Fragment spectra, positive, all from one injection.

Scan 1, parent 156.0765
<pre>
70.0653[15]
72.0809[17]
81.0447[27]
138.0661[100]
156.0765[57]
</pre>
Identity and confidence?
C6H10N3O2+; most likely C6H9N3O2 as [M+H]+. No structure assigned. Class: Diazines. Confidence 0.97. It comes off at 25.9 min. Collision energy 40.
Fragment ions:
m/z 70.0653 C4H8N+ (C2H2N2O2 lost)
m/z 72.0809 C4H10N+ (C2N2O2 lost)
m/z 81.0447 C4H5N2+ (C2H5NO2 lost)
m/z 138.0661 C6H8N3O+ (H2O lost)
m/z 156.0765 C6H10N3O2+ (precursor)
Candidates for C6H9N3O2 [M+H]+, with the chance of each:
Bacimethrin, COc1ncc(CO)c(N)n1, p=12%
5-(hydroxymethyl)-6-(methylamino)-1H-pyrimidin-2-one, CNc1[nH]c(=O)ncc1CO, p=5%
none of these, p=83%

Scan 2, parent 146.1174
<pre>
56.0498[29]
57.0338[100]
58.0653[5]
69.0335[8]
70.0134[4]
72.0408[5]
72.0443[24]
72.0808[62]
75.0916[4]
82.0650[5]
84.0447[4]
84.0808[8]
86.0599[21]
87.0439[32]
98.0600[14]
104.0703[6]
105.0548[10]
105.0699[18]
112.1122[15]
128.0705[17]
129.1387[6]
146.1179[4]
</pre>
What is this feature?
The ion is C7H16NO2+. Confidence 1.00. It comes off at 25.9 min. Collision energy 40.
Fragment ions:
m/z 56.0498 C3H6N+ (C4H10O2 lost)
m/z 57.0338 C3H5O+ (C4H11NO lost)
m/z 58.0653 C3H8N+ (C4H8O2 lost)
m/z 69.0335 C4H5O+ (C3H11NO lost)
m/z 72.0443 C3H6NO+ (C4H10O lost)
m/z 72.0808 C4H10N+ (C3H6O2 lost)
m/z 82.0650 C5H8N+ (C2H8O2 lost)
m/z 84.0808 C5H10N+ (C2H6O2 lost)
m/z 86.0599 C4H8NO+ (C3H8O lost)
m/z 87.0439 C4H7O2+ (C3H9N lost)
m/z 98.0600 C5H8NO+ (C2H8O lost)
m/z 104.0703 C4H10NO2+ (C3H6 lost)
m/z 146.1179 C7H16NO2+ (precursor)

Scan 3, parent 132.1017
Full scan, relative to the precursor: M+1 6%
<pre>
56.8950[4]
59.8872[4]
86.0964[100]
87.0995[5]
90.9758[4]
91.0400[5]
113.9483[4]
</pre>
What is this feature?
C6H14NO2+; most likely C6H13NO2 as [M+H]+. No structure assigned. Class: Carboxylic acids and derivatives. Confidence 0.96. It comes off at 26.0 min. Collision energy 40.
Fragment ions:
m/z 86.0964 C5H12N+ (CH2O2 lost)
Candidates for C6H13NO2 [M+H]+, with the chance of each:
Leucine, CC(C)CC(N)C(=O)O, p=35%
none of these, p=65%

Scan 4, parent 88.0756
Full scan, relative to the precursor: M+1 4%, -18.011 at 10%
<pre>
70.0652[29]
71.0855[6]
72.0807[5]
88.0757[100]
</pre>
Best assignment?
The ion is C4H10NO+. Possibly formed in the source. Confidence 1.00. It comes off at 26.0 min. Collision energy 40.
Fragment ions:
m/z 70.0652 C4H8N+ (H2O lost)
m/z 88.0757 C4H10NO+ (precursor)

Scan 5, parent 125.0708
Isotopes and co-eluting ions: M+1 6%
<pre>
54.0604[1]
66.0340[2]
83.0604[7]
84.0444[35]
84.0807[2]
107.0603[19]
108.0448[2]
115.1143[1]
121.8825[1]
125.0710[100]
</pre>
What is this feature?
The ion is C6H9N2O+. Confidence 1.00. It comes off at 26.0 min. Collision energy 40.
Fragment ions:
m/z 66.0340 C4H4N+ (C2H5NO lost)
m/z 83.0604 C4H7N2+ (C2H2O lost)
m/z 84.0444 C4H6NO+ (C2H3N lost)
m/z 107.0603 C6H7N2+ (H2O lost)
m/z 108.0448 C6H6NO+ (NH3 lost)
m/z 125.0710 C6H9N2O+ (precursor)

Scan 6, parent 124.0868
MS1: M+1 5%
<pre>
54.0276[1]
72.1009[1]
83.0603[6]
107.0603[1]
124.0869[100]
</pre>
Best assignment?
The ion is C6H10N3+. Confidence 1.00. It comes off at 25.9 min. Collision energy 40.
Fragment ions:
m/z 83.0603 C4H7N2+ (C2H3N lost)
m/z 107.0603 C6H7N2+ (NH3 lost)
m/z 124.0869 C6H10N3+ (precursor)

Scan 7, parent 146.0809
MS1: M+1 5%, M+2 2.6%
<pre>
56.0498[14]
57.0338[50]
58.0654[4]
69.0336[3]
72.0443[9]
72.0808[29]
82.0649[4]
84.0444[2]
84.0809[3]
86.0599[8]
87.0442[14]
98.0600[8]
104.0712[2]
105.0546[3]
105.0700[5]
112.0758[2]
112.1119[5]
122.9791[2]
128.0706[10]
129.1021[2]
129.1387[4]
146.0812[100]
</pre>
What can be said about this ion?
C6H12NO3+; most likely C6H11NO3 as [M+H]+. No structure assigned. Confidence 0.85. It comes off at 25.9 min. Collision energy 40.
Fragment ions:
m/z 56.0498 C3H6N+ (C3H6O3 lost)
m/z 57.0338 C3H5O+ (C3H7NO2 lost)
m/z 58.0654 C3H8N+ (C3H4O3 lost)
m/z 69.0336 C4H5O+ (C2H7NO2 lost)
m/z 72.0443 C3H6NO+ (C3H6O2 lost)
m/z 72.0808 C4H10N+ (C2H2O3 lost)
m/z 82.0649 C5H8N+ (CH2O2 + H2O lost)
m/z 84.0809 C5H10N+ (CH2O3 lost)
m/z 86.0599 C4H8NO+ (C2H4O2 lost)
m/z 87.0442 C4H7O2+ (C2H5NO lost)
m/z 98.0600 C5H8NO+ (CH4O2 lost)
m/z 104.0712 C4H10NO2+ (C2H2O lost)
m/z 105.0546 C4H9O3+ (C2H3N lost)
m/z 128.0706 C6H10NO2+ (H2O lost)
m/z 146.0812 C6H12NO3+ (precursor)

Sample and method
Source: Mus musculus
Instrument: Thermo Q Exactive Orbitrap
Sample metadata: extract: 80% methanol; material: T cells; chromatography: HILIC; XBridge Amide (100 x 4.6mm,3.5um)
Repository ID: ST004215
